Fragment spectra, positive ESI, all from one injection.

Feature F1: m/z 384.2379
79.055; I=35 (C6H7+)
93.070; I=44 (C7H9+)
95.086; I=37 (C7H11+)
97.065; I=47 (C6H9O+)
105.070; I=33 (C8H9+)
107.086; I=45 (C8H11+)
109.065; I=50 (C7H9O+)
109.101; I=41 (C8H13+)
113.060; I=33 (C6H9O2+)
117.070; I=46 (C9H9+)
119.085; I=34 (C9H11+)
121.065; I=40 (C8H9O+)
121.101; I=45
123.081; I=100
135.081; I=35 (C9H11O+)
137.060; I=34 (C8H9O2+)
159.117; I=43 (C12H15+)
163.075; I=56 (C10H11O2+)
177.128; I=34 (C12H17O+)
181.086; I=98 (C10H13O3+)
313.179; I=42 (C20H25O3+ loss of H9NO3)
331.191; I=50 (C20H27O4+ loss of 2 H2O + NH3)
Which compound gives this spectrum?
Likely formula C20H30O6 ([M+NH4]+, ion C20H34NO6+). (p = 0.99). Retention 487 s.

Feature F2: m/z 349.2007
79.055; I=10 (C6H7+)
81.070; I=14 (C6H9+)
91.054; I=10 (C7H7+)
93.070; I=11 (C7H9+)
95.086; I=12 (C7H11+)
97.065; I=9 (C6H9O+)
99.044; I=10 (C5H7O2+)
105.070; I=10 (C8H9+)
107.085; I=14 (C8H11+)
109.065; I=14 (C7H9O+)
109.101; I=13 (C8H13+)
111.080; I=9 (C7H11O+)
119.085; I=12 (C9H11+)
121.101; I=12
123.081; I=29
133.101; I=10
149.096; I=11 (C10H13O+)
153.091; I=13 (C9H13O2+ loss of C11H16O3)
185.133; I=11 (C14H17+ loss of C6H12O5)
313.217; I=9
331.190; I=14 (C20H27O4+ loss of H2O)
349.199; I=100 (C20H29O5+ (precursor))
Best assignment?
Ion formula C20H29O5+; adduct and structure open. (p = 1.00). Retention 488 s.

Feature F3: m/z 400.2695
79.055; I=44 (C6H7+)
81.070; I=69 (C6H9+)
91.054; I=50 (C7H7+)
93.070; I=61 (C7H9+)
95.086; I=57 (C7H11+)
97.065; I=54 (C6H9O+)
105.070; I=59 (C8H9+)
107.086; I=57 (C8H11+)
109.101; I=59 (C8H13+)
111.081; I=38 (C7H11O+)
117.070; I=57 (C9H9+)
119.086; I=59 (C9H11+)
121.065; I=53 (C8H9O+)
121.101; I=55
123.081; I=100
131.086; I=40 (C10H11+)
133.101; I=63
137.096; I=62
139.075; I=82 (C8H11O2+)
159.117; I=49 (C12H15+)
177.127; I=47 (C12H17O+)
347.222; I=48 (C21H31O4+ loss of 2 H2O + NH3)
Annotation?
Ion formula C21H38NO6+; adduct and structure open. (p = 0.98). Retention 488 s.

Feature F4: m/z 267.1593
81.070; I=10 (C6H9+ loss of C9H14O4)
95.086; I=11 (C7H11+ loss of C8H12O4)
107.086; I=10 (C8H11+ loss of C7H12O4)
109.065; I=28 (C7H9O+ loss of C8H14O3)
109.101; I=11 (C8H13+ loss of C7H10O4)
111.044; I=9 (C6H7O2+ loss of C9H16O2)
113.060; I=15 (C6H9O2+ loss of C9H14O2)
119.086; I=13 (C9H11+ loss of C6H12O4)
121.101; I=23
123.081; I=41
133.101; I=20
145.101; I=9 (C11H13+ loss of C4H10O4)
149.096; I=26 (C10H13O+ loss of C5H10O3)
161.133; I=13 (C12H17+ loss of C3H6O4)
169.086; I=29 (C9H13O3+ loss of C6H10O)
175.112; I=22 (C12H15O+ loss of C3H8O3)
189.127; I=13 (C13H17O+ loss of C2H6O3)
207.138; I=9 (C13H19O2+ loss of C2H4O2)
209.117; I=40 (C12H17O3+ loss of C3H6O)
235.133; I=100 (C14H19O3+ loss of CH4O)
249.147; I=9
267.159; I=17 (C15H23O4+ (precursor))
What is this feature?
Ion formula C15H23O4+; adduct and structure open. (p = 1.00). Retention 489 s.

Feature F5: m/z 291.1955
83.086; I=7 (C6H11+)
93.070; I=7 (C7H9+ loss of C11H18O3)
95.086; I=13 (C7H11+ loss of C11H16O3)
107.049; I=8 (C7H7O+ loss of C11H20O2)
107.086; I=9 (C8H11+ loss of C10H16O3)
111.081; I=41 (C7H11O+ loss of C11H16O2)
119.086; I=7 (C9H11+ loss of C9H16O3)
121.101; I=7
123.081; I=18
133.101; I=7
135.081; I=6 (C9H11O+ loss of C9H16O2)
149.096; I=7 (C10H13O+ loss of C8H14O2)
151.076; I=100 (C9H11O2+ loss of C9H16O)
173.133; I=9 (C13H17+ loss of C5H10O3)
179.107; I=7 (C11H15O2+ loss of C7H12O)
189.128; I=31 (C13H17O+ loss of C5H10O2)
191.143; I=19 (C13H19O+ loss of C5H8O2)
197.117; I=17 (C11H17O3+ loss of C7H10)
207.138; I=80 (C13H19O2+ loss of C5H8O)
233.154; I=57 (C15H21O2+ loss of C3H6O)
273.185; I=7 (C18H25O2+ loss of H2O)
291.195; I=48 (C18H27O3+ (precursor))
Identity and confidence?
Ion formula C18H27O3+; adduct and structure open. (p = 0.99). Retention 491 s.

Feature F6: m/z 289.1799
88.076; I=15
95.085; I=20 (C7H11+ loss of C11H14O3)
106.086; I=35
107.049; I=30 (C7H7O+ loss of C11H18O2)
107.085; I=37 (C8H11+ loss of C10H14O3)
109.065; I=20 (C7H9O+ loss of C11H16O2)
120.102; I=15
121.101; I=23
123.080; I=35
125.096; I=23 (C8H13O+ loss of C10H12O2)
145.101; I=20 (C11H13+ loss of C7H12O3)
149.060; I=47 (C9H9O2+ loss of C9H16O)
151.076; I=19 (C9H11O2+ loss of C9H14O)
159.117; I=18 (C12H15+ loss of C6H10O3)
161.060; I=38 (C10H9O2+ loss of C8H16O)
173.096; I=41 (C12H13O+ loss of C6H12O2)
187.112; I=43 (C13H15O+ loss of C5H10O2)
215.107; I=100 (C14H15O2+ loss of C4H10O)
229.159; I=21 (C16H21O+ loss of C2H4O2)
247.170; I=36 (C16H23O2+ loss of C2H2O)
271.169; I=50 (C18H23O2+ loss of H2O)
289.180; I=87 (C18H25O3+ (precursor))
Annotation?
Ion formula C18H25O3+; adduct and structure open. (p = 1.00). Retention 491 s.
Chance of each structure for C18H24O3 [M+H]+: CC(=O)C=CC=C(C)C=CC1=C(C)C(=O)C(O)CC1(C)C (0.10); CC(C=CC1(O)C(C)=C(C2CC2)C(=O)CC1(C)C)=CC=O (0.04); not listed (0.86)

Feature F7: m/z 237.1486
83.049; I=22 (C5H7O+ loss of C9H14O2)
83.086; I=26 (C6H11+ loss of C8H10O3)
93.070; I=15 (C7H9+ loss of C7H12O3)
95.086; I=21 (C7H11+ loss of C7H10O3)
107.086; I=30 (C8H11+ loss of C6H10O3)
109.101; I=27 (C8H13+ loss of C6H8O3)
111.044; I=19 (C6H7O2+ loss of C8H14O)
119.086; I=23 (C9H11+ loss of C5H10O3)
121.101; I=42
123.081; I=34
133.101; I=26
137.096; I=31
149.133; I=31 (C11H17+ loss of C3H4O3)
159.117; I=38 (C12H15+ loss of C2H6O3)
161.096; I=26 (C11H13O+ loss of C3H8O2)
175.148; I=15 (C13H19+ loss of CH2O3)
177.128; I=45 (C12H17O+ loss of C2H4O2)
179.107; I=77 (C11H15O2+ loss of C3H6O)
195.138; I=52 (C12H19O2+ loss of C2H2O)
219.138; I=18 (C14H19O2+ loss of H2O)
219.174; I=18
237.148; I=100 (C14H21O3+ (precursor))
Annotation?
Likely formula C14H20O3 ([M+H]+, ion C14H21O3+). (p = 0.77). Retention 491 s.

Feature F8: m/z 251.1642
109.065; I=4 (C7H9O+ loss of C8H14O2)
109.101; I=4 (C8H13+ loss of C7H10O3)
113.060; I=6 (C6H9O2+ loss of C9H14O)
119.086; I=11 (C9H11+ loss of C6H12O3)
121.101; I=7
123.080; I=43
133.101; I=6
137.096; I=5
145.101; I=11 (C11H13+ loss of C4H10O3)
147.117; I=29 (C11H15+ loss of C4H8O3)
157.101; I=10 (C12H13+ loss of C3H10O3)
159.117; I=13 (C12H15+ loss of C3H8O3)
163.112; I=4 (C11H15O+ loss of C4H8O2)
173.133; I=5 (C13H17+ loss of C2H6O3)
175.112; I=27 (C12H15O+ loss of C3H8O2)
187.148; I=15 (C14H19+ loss of CH2O2 + H2O)
191.143; I=8 (C13H19O+ loss of C2H4O2)
197.133; I=9 (C15H17+ loss of 3 H2O)
205.159; I=20 (C14H21O+ loss of CH2O2)
215.143; I=14 (C15H19O+ loss of 2 H2O)
233.154; I=13 (C15H21O2+ loss of H2O)
251.164; I=100 (C15H23O3+ (precursor))
Annotation?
Likely formula C15H22O3 ([M+H]+, ion C15H23O3+). (p = 0.91). Retention 493 s.

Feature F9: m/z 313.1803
91.054; I=38 (C7H7+)
93.070; I=35 (C7H9+)
95.086; I=59 (C7H11+)
97.065; I=57 (C6H9O+)
107.086; I=50 (C8H11+)
109.101; I=54 (C8H13+)
119.086; I=39 (C9H11+ loss of C11H14O3)
121.101; I=67
123.081; I=96
129.070; I=46 (C10H9+ loss of C10H16O3)
131.086; I=35 (C10H11+ loss of C10H14O3)
137.096; I=40
143.086; I=41 (C11H11+ loss of C9H14O3)
149.133; I=50 (C11H17+ loss of C9H8O3)
157.101; I=66 (C12H13+ loss of C8H12O3)
169.101; I=36 (C13H13+ loss of C7H12O3)
171.117; I=65 (C13H15+ loss of C7H10O3)
199.112; I=39 (C14H15O+ loss of C6H10O2)
249.164; I=38 (C19H21+ loss of CH2O2 + H2O)
267.175; I=80 (C19H23O+ loss of CH2O2)
295.169; I=41 (C20H23O2+ loss of H2O)
313.180; I=100 (C20H25O3+ (precursor))
What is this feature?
Ion formula C20H25O3+; adduct and structure open. (p = 1.00). Retention 494 s.

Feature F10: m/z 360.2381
95.086; I=45 (C7H11+)
97.065; I=93 (C6H9O+)
99.044; I=81 (C5H7O2+)
99.081; I=48 (C6H11O+)
101.060; I=27 (C5H9O2+)
109.065; I=11 (C7H9O+)
109.101; I=27 (C8H13+)
111.081; I=25 (C7H11O+)
112.076; I=12
113.060; I=58 (C6H9O2+)
115.076; I=17 (C6H11O2+)
121.101; I=33
123.081; I=72
125.096; I=11 (C8H13O+)
127.075; I=70 (C7H11O2+)
137.096; I=32
139.112; I=17 (C9H15O+)
141.091; I=13 (C8H13O2+)
157.086; I=36 (C8H13O3+)
174.113; I=13 (C8H16NO3+ loss of C10H18O3)
307.226; I=12
325.201; I=100 (C18H29O5+ loss of H2O + NH3)
Annotation?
Likely formula C18H30O6 ([M+NH4]+, ion C18H34NO6+). (p = 0.98). Retention 495 s.

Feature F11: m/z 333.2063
79.055; I=31 (C6H7+)
81.070; I=94 (C6H9+)
91.054; I=24 (C7H7+)
93.070; I=31 (C7H9+)
105.070; I=22 (C8H9+)
107.086; I=29 (C8H11+)
109.065; I=100 (C7H9O+)
109.101; I=34 (C8H13+)
119.086; I=27 (C9H11+)
121.101; I=28
123.081; I=50
131.086; I=20 (C10H11+)
133.101; I=25
135.081; I=40 (C9H11O+ loss of C11H18O3)
145.101; I=23 (C11H13+ loss of C9H16O4)
149.096; I=22 (C10H13O+ loss of C10H16O3)
151.112; I=20 (C10H15O+ loss of C10H14O3)
159.081; I=26 (C11H11O+ loss of C9H18O3)
161.096; I=33 (C11H13O+ loss of C9H16O3)
177.091; I=25 (C11H13O2+ loss of C9H16O2)
315.195; I=23 (C20H27O3+ loss of H2O)
333.206; I=92 (C20H29O4+ (precursor))
Best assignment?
Ion formula C20H29O4+; adduct and structure open. (p = 1.00). Retention 496 s.

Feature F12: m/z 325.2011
81.070; I=12 (C6H9+)
95.086; I=23 (C7H11+)
97.065; I=37 (C6H9O+)
99.081; I=11 (C6H11O+)
107.086; I=14 (C8H11+)
109.065; I=37 (C7H9O+)
109.101; I=21 (C8H13+)
111.080; I=16 (C7H11O+)
113.060; I=18 (C6H9O2+)
119.086; I=11 (C9H11+)
121.101; I=31
123.080; I=100
127.075; I=13 (C7H11O2+ loss of C11H18O3)
133.101; I=10
137.060; I=30 (C8H9O2+ loss of C10H20O3)
137.096; I=22
139.075; I=34 (C8H11O2+ loss of C10H18O3)
139.112; I=13 (C9H15O+ loss of C9H14O4)
169.086; I=19 (C9H13O3+ loss of C9H16O2)
261.185; I=32 (C17H25O2+ loss of CH2O2 + H2O)
289.180; I=42 (C18H25O3+ loss of 2 H2O)
307.191; I=11 (C18H27O4+ loss of H2O)
Which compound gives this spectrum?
Ion formula C18H29O5+; adduct and structure open. (p = 0.99). Retention 496 s.

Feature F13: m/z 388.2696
95.086; I=53 (C7H11+)
97.065; I=83 (C6H9O+)
99.044; I=34 (C5H7O2+)
99.081; I=27 (C6H11O+)
101.060; I=39 (C5H9O2+)
107.086; I=26 (C8H11+)
109.101; I=52 (C8H13+)
111.080; I=42 (C7H11O+)
113.060; I=45 (C6H9O2+)
119.086; I=28 (C9H11+)
121.101; I=73
123.081; I=100
123.117; I=39 (C9H15+)
125.096; I=44 (C8H13O+)
137.096; I=72
139.112; I=27 (C9H15O+)
141.091; I=29 (C8H13O2+)
153.092; I=29 (C9H13O2+)
155.107; I=29 (C9H15O2+)
307.227; I=46 (C19H31O3+ loss of CH7NO3)
325.202; I=29 (C18H29O5+ loss of C2H9NO)
332.096; I=33
Which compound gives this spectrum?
Likely formula C20H34O6 ([M+NH4]+, ion C20H38NO6+). (p = 0.90). Retention 496 s.

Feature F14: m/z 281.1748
81.070; I=25 (C6H9+)
85.029; I=22 (C4H5O2+ loss of C12H20O2)
105.070; I=10 (C8H9+ loss of C8H16O4)
107.086; I=13 (C8H11+ loss of C8H14O4)
109.065; I=20 (C7H9O+ loss of C9H16O3)
109.101; I=20 (C8H13+ loss of C8H12O4)
119.086; I=11 (C9H11+ loss of C7H14O4)
121.101; I=34
123.081; I=73
127.075; I=100 (C7H11O2+ loss of C9H14O2)
133.101; I=14
137.096; I=30
147.117; I=11 (C11H15+ loss of C5H10O4)
151.112; I=13 (C10H15O+ loss of C6H10O3)
169.086; I=25 (C9H13O3+ loss of C7H12O)
177.091; I=23 (C11H13O2+ loss of C5H12O2)
185.133; I=11 (C14H17+ loss of C2H8O4)
189.164; I=12 (C14H21+ loss of C2H4O4)
235.169; I=10 (C15H23O2+ loss of CH2O2)
245.154; I=46 (C16H21O2+ loss of 2 H2O)
263.164; I=23 (C16H23O3+ loss of H2O)
281.173; I=13 (C16H25O4+ (precursor))
Which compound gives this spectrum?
Ion formula C16H25O4+; adduct and structure open. (p = 1.00). Retention 497 s.

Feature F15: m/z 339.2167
95.086; I=8 (C7H11+)
109.101; I=3
119.086; I=5 (C9H11+)
121.101; I=23
123.080; I=100
139.112; I=5 (C9H15O+)
141.091; I=4
163.112; I=4 (C11H15O+ loss of C8H16O4)
165.091; I=4 (C10H13O2+ loss of C9H18O3)
183.102; I=23 (C10H15O3+ loss of C9H16O2)
185.133; I=3
281.175; I=7 (C16H25O4+ loss of C3H6O)
339.215; I=3 (C19H31O5+ (precursor))
What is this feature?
Ion formula C19H31O5+; adduct and structure open. (p = 1.00). Retention 498 s.

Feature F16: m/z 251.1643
95.086; I=6 (C7H11+ loss of C8H12O3)
107.086; I=5 (C8H11+ loss of C7H12O3)
109.065; I=7 (C7H9O+ loss of C8H14O2)
109.101; I=10 (C8H13+ loss of C7H10O3)
113.060; I=13 (C6H9O2+ loss of C9H14O)
119.086; I=22 (C9H11+ loss of C6H12O3)
121.101; I=14
123.081; I=100
127.075; I=6 (C7H11O2+ loss of C8H12O)
133.101; I=13
135.117; I=6 (C10H15+ loss of C5H8O3)
137.096; I=8
145.101; I=13 (C11H13+ loss of C4H10O3)
147.117; I=28 (C11H15+ loss of C4H8O3)
159.117; I=28 (C12H15+ loss of C3H8O3)
173.133; I=7 (C13H17+ loss of C2H6O3)
175.112; I=7 (C12H15O+ loss of C3H8O2)
187.148; I=22 (C14H19+ loss of CH2O2 + H2O)
191.143; I=16 (C13H19O+ loss of C2H4O2)
215.143; I=5 (C15H19O+ loss of 2 H2O)
233.154; I=7 (C15H21O2+ loss of H2O)
251.163; I=15 (C15H23O3+ (precursor))
Best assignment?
Likely formula C15H22O3 ([M+H]+, ion C15H23O3+). (p = 0.82). Retention 500 s.

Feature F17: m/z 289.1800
81.070; I=17 (C6H9+)
88.076; I=22
95.086; I=22 (C7H11+ loss of C11H14O3)
106.086; I=41
107.049; I=18 (C7H7O+ loss of C11H18O2)
107.085; I=32 (C8H11+ loss of C10H14O3)
109.065; I=24 (C7H9O+ loss of C11H16O2)
119.086; I=20 (C9H11+ loss of C9H14O3)
121.101; I=42
123.081; I=34
125.096; I=21 (C8H13O+ loss of C10H12O2)
149.060; I=32 (C9H9O2+ loss of C9H16O)
149.096; I=17 (C10H13O+ loss of C8H12O2)
167.107; I=20 (C10H15O2+ loss of C8H10O)
189.091; I=16 (C12H13O2+ loss of C6H12O)
213.128; I=30 (C15H17O+ loss of C3H8O2)
229.159; I=25 (C16H21O+ loss of C2H4O2)
233.117; I=20 (C14H17O3+ loss of C4H8)
247.169; I=20 (C16H23O2+ loss of C2H2O)
261.185; I=16 (C17H25O2+ loss of CO)
271.169; I=54 (C18H23O2+ loss of H2O)
289.180; I=100 (C18H25O3+ (precursor))
Annotation?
Ion formula C18H25O3+; adduct and structure open. (p = 0.99). Retention 501 s.

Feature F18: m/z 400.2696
97.065; I=25 (C6H9O+)
101.060; I=20 (C5H9O2+)
107.086; I=17 (C8H11+)
109.101; I=28 (C8H13+)
111.080; I=26 (C7H11O+)
113.060; I=33 (C6H9O2+)
119.086; I=17 (C9H11+)
121.101; I=23
123.080; I=41
125.096; I=20 (C8H13O+)
137.096; I=44
139.075; I=100 (C8H11O2+)
147.117; I=22 (C11H15+)
151.112; I=19 (C10H15O+)
177.128; I=22 (C12H17O+)
179.107; I=21 (C11H15O2+)
197.117; I=38 (C11H17O3+)
211.133; I=30 (C12H19O3+ loss of C9H19NO3)
319.227; I=17 (C20H31O3+ loss of CH7NO3)
329.212; I=17 (C21H29O3+ loss of H9NO3)
347.222; I=22 (C21H31O4+ loss of 2 H2O + NH3)
365.234; I=16 (C21H33O5+ loss of H2O + NH3)
Best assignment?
Ion formula C21H38NO6+; adduct and structure open. (p = 0.99). Retention 505 s.

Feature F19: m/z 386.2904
93.070; I=28 (C7H9+)
95.086; I=47 (C7H11+)
97.065; I=66 (C6H9O+)
99.044; I=85 (C5H7O2+)
101.060; I=30 (C5H9O2+)
107.086; I=42 (C8H11+)
109.101; I=62 (C8H13+)
111.081; I=44 (C7H11O+)
113.060; I=31 (C6H9O2+)
119.086; I=34 (C9H11+)
121.101; I=58
123.081; I=100
123.117; I=36 (C9H15+)
131.070; I=34 (C6H11O3+)
133.101; I=29
135.081; I=29 (C9H11O+)
137.096; I=43
139.075; I=67 (C8H11O2+)
153.091; I=33 (C9H13O2+)
161.096; I=41 (C11H13O+)
267.160; I=32
351.254; I=30 (C21H35O4+ loss of H2O + NH3)
Identity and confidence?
Likely formula C21H36O5 ([M+NH4]+, ion C21H40NO5+). (p = 0.97). Retention 506 s.

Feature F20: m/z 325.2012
81.070; I=9 (C6H9+)
93.070; I=6 (C7H9+)
95.086; I=5 (C7H11+)
97.065; I=9 (C6H9O+)
101.060; I=8 (C5H9O2+)
109.065; I=62 (C7H9O+)
109.101; I=5 (C8H13+)
111.044; I=7 (C6H7O2+)
119.086; I=10 (C9H11+)
121.101; I=67
123.081; I=91
139.112; I=27 (C9H15O+ loss of C9H14O4)
141.091; I=13 (C8H13O2+ loss of C10H16O3)
145.101; I=8 (C11H13+ loss of C7H16O5)
159.117; I=7 (C12H15+ loss of C6H14O5)
161.133; I=7 (C12H17+ loss of C6H12O5)
163.112; I=29 (C11H15O+ loss of C7H14O4)
169.086; I=100 (C9H13O3+ loss of C9H16O2)
185.133; I=22
203.143; I=16 (C14H19O+ loss of C4H10O4)
213.128; I=9 (C15H17O+ loss of C3H12O4)
267.159; I=62 (C15H23O4+ loss of C3H6O)
Best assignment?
Ion formula C18H29O5+; adduct and structure open. (p = 0.99). Retention 506 s.

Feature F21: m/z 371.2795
95.086; I=8 (C7H11+)
97.065; I=7 (C6H9O+)
97.101; I=7 (C7H13+)
99.081; I=10 (C6H11O+)
101.060; I=38 (C5H9O2+)
107.086; I=5 (C8H11+)
109.101; I=6 (C8H13+)
115.075; I=4 (C6H11O2+)
119.086; I=5 (C9H11+)
121.101; I=47
123.081; I=100
123.117; I=5 (C9H15+)
139.112; I=36 (C9H15O+)
141.091; I=15 (C8H13O2+)
149.133; I=5 (C11H17+)
157.123; I=10 (C9H17O2+)
161.133; I=4 (C12H17+)
179.143; I=4 (C12H19O+ loss of C9H20O4)
181.123; I=10 (C11H17O2+ loss of C10H22O3)
193.086; I=6 (C11H13O3+ loss of C10H26O2)
197.154; I=5 (C12H21O2+ loss of C9H18O3)
215.165; I=8 (C12H23O3+ loss of C9H16O2)
What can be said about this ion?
Best ion formula, uncertain: C21H39O5+. (p = 0.79). Retention 506 s.

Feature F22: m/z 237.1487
83.086; I=9 (C6H11+ loss of C8H10O3)
95.086; I=6 (C7H11+ loss of C7H10O3)
107.086; I=35 (C8H11+ loss of C6H10O3)
109.101; I=11 (C8H13+ loss of C6H8O3)
119.086; I=9 (C9H11+ loss of C5H10O3)
121.101; I=13
123.081; I=16
125.096; I=61 (C8H13O+ loss of C6H8O2)
133.101; I=12
135.117; I=6 (C10H15+ loss of C4H6O3)
137.096; I=31
139.075; I=12 (C8H11O2+ loss of C6H10O)
149.133; I=6 (C11H17+ loss of C3H4O3)
159.117; I=28 (C12H15+ loss of C2H6O3)
161.096; I=21 (C11H13O+ loss of C3H8O2)
173.133; I=9 (C13H17+ loss of CH2O2 + H2O)
177.128; I=33 (C12H17O+ loss of C2H4O2)
179.107; I=100 (C11H15O2+ loss of C3H6O)
195.138; I=9 (C12H19O2+ loss of C2H2O)
201.128; I=18 (C14H17O+ loss of 2 H2O)
219.138; I=22 (C14H19O2+ loss of H2O)
237.147; I=14 (C14H21O3+ (precursor))
Best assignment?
Likely formula C14H20O3 ([M+H]+, ion C14H21O3+). (p = 0.77). Retention 507 s.
Chance of each structure for C14H20O3 [M+H]+: CC(=O)C=C(C)C12OOC(C=C1C)CC2(C)C (0.34); CC(=O)C=C(C)C12OC1(C)C1OC1CC2(C)C (0.06); CC(=O)CCCC(C)=CC1CC(C)=CC(=O)O1 (0.04); not listed (0.56)

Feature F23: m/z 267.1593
81.070; I=19 (C6H9+ loss of C9H14O4)
85.101; I=14 (C6H13+ loss of C9H10O4)
95.086; I=14 (C7H11+ loss of C8H12O4)
97.065; I=13 (C6H9O+ loss of C9H14O3)
107.086; I=14 (C8H11+ loss of C7H12O4)
109.065; I=63 (C7H9O+ loss of C8H14O3)
109.101; I=15 (C8H13+ loss of C7H10O4)
111.044; I=14 (C6H7O2+ loss of C9H16O2)
119.086; I=27 (C9H11+ loss of C6H12O4)
121.101; I=41
123.081; I=100
125.096; I=13 (C8H13O+ loss of C7H10O3)
137.096; I=16
163.112; I=17 (C11H15O+ loss of C4H8O3)
165.128; I=18 (C11H17O+ loss of C4H6O3)
167.107; I=14 (C10H15O2+ loss of C5H8O2)
169.086; I=96 (C9H13O3+ loss of C6H10O)
185.133; I=14 (C14H17+ loss of CH6O4)
189.127; I=14 (C13H17O+ loss of C2H6O3)
207.138; I=13 (C13H19O2+ loss of C2H4O2)
209.117; I=20 (C12H17O3+ loss of C3H6O)
267.156; I=33 (C15H23O4+ (precursor))
Annotation?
Ion formula C15H23O4+; adduct and structure open. (p = 1.00). Retention 508 s.

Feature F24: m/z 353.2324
93.070; I=11 (C7H9+)
95.086; I=17 (C7H11+)
97.065; I=20 (C6H9O+)
99.044; I=18 (C5H7O2+)
107.086; I=14 (C8H11+)
109.101; I=28 (C8H13+)
111.081; I=26 (C7H11O+)
119.086; I=11 (C9H11+)
121.101; I=27
123.081; I=100
123.117; I=9 (C9H15+)
137.096; I=24
139.076; I=27 (C8H11O2+)
141.091; I=12 (C8H13O2+)
149.096; I=15 (C10H13O+)
149.133; I=10 (C11H17+)
151.112; I=10 (C10H15O+)
153.091; I=10 (C9H13O2+)
179.107; I=15 (C11H15O2+ loss of C9H18O3)
197.117; I=9 (C11H17O3+ loss of C9H16O2)
335.221; I=11
353.231; I=54 (C20H33O5+ (precursor))
Annotation?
Ion formula C20H33O5+; adduct and structure open. (p = 1.00). Retention 508 s.

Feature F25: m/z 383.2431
81.070; I=5 (C6H9+)
93.070; I=6 (C7H9+)
95.086; I=6 (C7H11+)
97.065; I=7 (C6H9O+)
101.060; I=34 (C5H9O2+)
107.085; I=6 (C8H11+)
109.065; I=34 (C7H9O+)
109.101; I=7 (C8H13+)
113.060; I=5 (C6H9O2+)
119.086; I=8 (C9H11+)
121.101; I=72
123.081; I=100
137.096; I=6
139.112; I=24 (C9H15O+)
141.091; I=16 (C8H13O2+)
161.133; I=7 (C12H17+)
163.112; I=12 (C11H15O+)
169.086; I=77 (C9H13O3+)
185.133; I=7 (C14H17+ loss of C7H18O6)
203.143; I=8 (C14H19O+ loss of C7H16O5)
267.159; I=40 (C15H23O4+ loss of C6H12O2)
307.190; I=7 (C18H27O4+ loss of C3H8O2)
Identity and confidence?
Ion formula C21H35O6+; adduct and structure open. (p = 0.93). Retention 510 s.

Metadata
Species: Pseudo-nitzschia cuspidata
Mass spectrometer: Q Exactive
This injection: treatment: jasmonic acid; method: Q Exactive
Data set: 220420 PcuspJA EnvMetabOrbi
MassIVE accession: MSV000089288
